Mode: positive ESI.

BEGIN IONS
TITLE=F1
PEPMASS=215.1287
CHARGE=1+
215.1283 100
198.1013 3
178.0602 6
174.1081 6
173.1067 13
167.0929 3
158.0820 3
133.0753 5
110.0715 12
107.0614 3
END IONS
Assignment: Fragments: 173.1067 C11H13N2+, 133.0753 C8H9N2+, 110.0715 C5H8N3+. C12H15N4+; most likely C12H14N4 as [M+H]+. No structure assigned. Confidence 0.96. Eluted at 2.7 min.

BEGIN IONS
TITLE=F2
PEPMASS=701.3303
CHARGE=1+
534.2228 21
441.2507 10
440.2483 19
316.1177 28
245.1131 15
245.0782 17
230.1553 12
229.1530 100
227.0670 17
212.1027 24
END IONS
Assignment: Best formula C35H41FN10O5 as [M+H]+; not identified further. Eluted at 6.3 min.

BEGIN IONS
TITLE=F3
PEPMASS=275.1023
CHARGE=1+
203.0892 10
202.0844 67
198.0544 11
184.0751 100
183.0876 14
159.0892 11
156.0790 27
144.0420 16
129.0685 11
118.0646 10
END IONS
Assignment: Best formula C14H14N2O4 as [M+H]+; not identified further. Eluted at 8.3 min.

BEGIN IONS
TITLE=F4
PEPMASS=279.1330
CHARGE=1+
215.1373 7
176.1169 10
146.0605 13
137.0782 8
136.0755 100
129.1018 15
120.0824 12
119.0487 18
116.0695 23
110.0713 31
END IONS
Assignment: C14H19N2O4+; most likely C14H18N2O4 as [M+H]+. No structure assigned. Class: Carboxylic acids and derivatives. Confidence 0.81. Eluted at 3.3 min.

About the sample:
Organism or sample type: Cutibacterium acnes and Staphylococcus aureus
MS platform: maXis
Sample metadata: strain: KPA171202 and JE2; treatment: coculture; medium: BHI liquid medium; setting: anaerobic culture; method: C18 reversed phase, ESI positive, maXis Q-TOF; material: culture supernatant XAD16 extract
Title: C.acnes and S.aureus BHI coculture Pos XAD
